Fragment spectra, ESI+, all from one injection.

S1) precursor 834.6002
S (over 33%):
834.598 [C46H86NNaO8P+ (precursor)]
M (8 to 33%):
775.524 [C43H77NaO8P+ (loss of C3H9N)] 86.096 [C5H12N+] 651.532
W (up to 8%):
184.072 629.553 [C41H73O4+] 146.982 [C2H5NaO4P+] 776.522 652.530 775.453 507.353 81.066
ID: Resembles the [M+Na]+ spectrum of PC 36:4 (m/z 804.5514); the precursor differs by +C2H6. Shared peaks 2, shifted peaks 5. Ion C46H86NNaO8P+, neutral C46H86NO8P. The formula is firmer than the structure.

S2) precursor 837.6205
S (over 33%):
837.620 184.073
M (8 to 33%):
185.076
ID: No confident match or formula.

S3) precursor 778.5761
S (over 33%):
387.288 [C25H39O3+] 361.272 [C23H37O3+] 392.293 418.304 [C22H45NO4P+] 778.576 [C45H81NO7P+ (precursor)]
M (8 to 33%):
637.552 43.055 [C3H7+] 85.101 [C6H13+] 44.050 [C2H6N+] 184.073 [C5H15NO4P+] 638.557 [C39H77NO3P+] 393.296 511.296 287.232 133.100 [C10H13+] 484.275 211.145 [C9H24O3P+]
W (up to 8%):
264.259 419.313 [C26H43O4+] 341.284 [C24H37O+] 186.076 [C8H12NO4+] 510.300 [C27H45NO6P+] 362.272 187.116 57.031 69.034 [C4H5O+] 55.054 [C4H7+] 760.563 [C45H79NO6P+ (loss of H2O)] 361.407 213.161 83.085 [C6H11+] 97.065 [C6H9O+] 241.195 [C18H25+] 151.144 418.275 418.671
ID: Ion formula C45H81NO7P+; adduct and structure open. Likely class: Glycerophospholipids.

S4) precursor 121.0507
S (over 33%):
121.051 [C5H5N4+ (precursor)] 94.040 [C4H4N3+ (loss of HCN)]
M (8 to 33%):
67.030 [C3H3N2+ (loss of C2H2N2)]
W (up to 8%):
52.018 [C3H2N+ (loss of C2H3N3)] 43.030
ID: C5H4N4, seen as [M+H]+. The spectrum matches Purine, c1ncc2nc[nH]c2n1 (MSI level 2). Belongs to Organoheterocyclic compounds > Imidazopyrimidines.

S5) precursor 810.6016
S (over 33%):
810.598 [C44H86NNaO8P+ (precursor)] 184.073
M (8 to 33%):
751.524 [C41H77NaO8P+ (loss of C3H9N)] 627.532 146.981 [C2H5NaO4P+]
W (up to 8%):
86.097 [C5H12N+] 605.547 752.522 [C40H76NNaO8P+ (loss of C4H10)]
ID: Ion formula C44H86NNaO8P+; adduct and structure open. Likely class: Glycerophospholipids.

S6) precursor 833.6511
S (over 33%):
833.650 [C47H91N2NaO6P+ (precursor)]
M (8 to 33%):
774.574 [C44H82NNaO6P+ (loss of C3H9N)] 650.585
W (up to 8%):
86.096 [C5H12N+] 775.578 146.980 651.583
ID: C47H91N2NaO6P+; most likely C47H91N2O6P as [M+Na]+. No structure assigned. Likely class: Sphingolipids.

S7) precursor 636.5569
S (over 33%):
601.518 [C39H69O4+ (loss of H2O + NH3)] 339.288 [C21H39O3+] 337.273 [C21H37O3+]
M (8 to 33%):
602.521
W (up to 8%):
340.291 263.236 619.528 338.277 95.085 265.251
ID: Fragments are those of a diacylglycerol. Mass fits DG 18:1_18:2, C39H70O5, as [M+NH4]+.

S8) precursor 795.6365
S (over 33%):
795.634 [C44H89N2NaO6P+ (precursor)]
M (8 to 33%):
736.560 [C41H80NNaO6P+ (loss of C3H9N)] 612.566
W (up to 8%):
184.072 86.096 [C5H12N+] 737.564 146.982 [C2H5NaO4P+] 613.574
ID: C44H89N2NaO6P+; most likely C44H89N2O6P as [M+Na]+. No structure assigned.

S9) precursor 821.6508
S (over 33%):
821.647 [C46H91N2NaO6P+ (precursor)]
M (8 to 33%):
762.573 [C43H82NNaO6P+ (loss of C3H9N)] 184.073 638.583
W (up to 8%):
86.097 [C5H12N+] 763.576 146.981 639.589
ID: C46H91N2NaO6P+; most likely C46H91N2O6P as [M+Na]+. No structure assigned.

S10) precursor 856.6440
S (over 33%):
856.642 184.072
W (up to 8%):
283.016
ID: No annotation.

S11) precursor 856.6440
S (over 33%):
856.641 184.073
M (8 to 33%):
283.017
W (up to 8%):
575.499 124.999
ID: No annotation.

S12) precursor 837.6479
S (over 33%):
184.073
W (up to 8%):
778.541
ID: Unknown.

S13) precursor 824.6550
S (over 33%):
184.073 [C5H15NO4P+] 824.653 [C48H91NO7P+ (precursor)]
ID: [M+H]+ of PC O-40:4, C48H90NO7P.

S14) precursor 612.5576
S (over 33%):
577.519 [C37H69O4+ (loss of H2O + NH3)] 313.273 [C19H37O3+] 339.289 [C21H39O3+]
M (8 to 33%):
578.522
W (up to 8%):
340.291 314.276 57.070
ID: diacylglycerol; DG 16:0_18:1; C37H70O5; [M+NH4]+.

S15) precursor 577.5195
S (over 33%):
577.518 [C37H69O4+ (precursor)]
M (8 to 33%):
57.070 [C4H9+] 95.085 [C7H11+] 83.086 [C6H11+] 81.070 [C6H9+] 69.070 [C5H9+] 265.250 [C18H33O+]
W (up to 8%):
85.101 [C6H13+] 109.101 [C8H13+] 67.055 [C5H7+] 123.116 [C9H15+] 97.101 [C7H13+] 71.086 [C5H11+] 239.235 [C16H31O+] 137.132 [C10H17+] 55.055 [C4H7+] 135.116 [C10H15+] 121.101 [C9H13+] 93.070 [C7H9+] 153.126 [C10H17O+] 247.240 [C18H31+] 111.116 [C8H15+] 125.132 [C9H17+] 96.088 149.133 [C11H17+] 107.086 [C8H11+] 111.081 [C7H11O+] 151.146 266.251 43.055 [C3H7+] 313.271 [C19H37O3+] 163.144 127.111 [C8H15O+] 85.065 [C5H9O+] 179.177 68.056
ID: Ion formula C37H69O4+; adduct and structure open. Likely class: Glycerolipids.

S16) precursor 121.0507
S (over 33%):
121.051 [C5H5N4+ (precursor)] 94.040 [C4H4N3+ (loss of HCN)]
M (8 to 33%):
67.030 [C3H3N2+ (loss of C2H2N2)] 52.019 [C3H2N+ (loss of C2H3N3)]
W (up to 8%):
43.029 40.018 [C2H2N+ (loss of C3H3N3)]
ID: [M+H]+ of Purine (C5H4N4); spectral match. n1cncc2nc[nH]c12.

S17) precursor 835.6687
S (over 33%):
835.663 [C47H93N2NaO6P+ (precursor)]
M (8 to 33%):
776.589 [C44H84NNaO6P+ (loss of C3H9N)]
W (up to 8%):
652.602 777.597 146.981 86.096 [C5H12N+] 264.264
ID: [M+Na]+ of SM 42:2;O2, C47H93N2O6P.

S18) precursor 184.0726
S (over 33%):
86.097 [C5H12N+ (loss of H3PO4)] 125.000 [C2H6O4P+ (loss of C3H9N)]
M (8 to 33%):
98.983 [H4O4P+ (loss of C5H11N)] 60.081 [C3H10N+] 45.034 [C2H5O+] 166.060
W (up to 8%):
184.074 [C5H15NO4P+ (precursor)] 43.042 71.072
ID: Ion formula C5H15NO4P+; adduct and structure open.

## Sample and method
Species: Homo sapiens
Acquired on: 6545 Q-TOF LC/MS
Study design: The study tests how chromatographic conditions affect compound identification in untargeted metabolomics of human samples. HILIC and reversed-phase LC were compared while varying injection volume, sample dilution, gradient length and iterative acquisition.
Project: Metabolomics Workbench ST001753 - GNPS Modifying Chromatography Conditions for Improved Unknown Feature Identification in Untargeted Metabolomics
Tags: GNPS
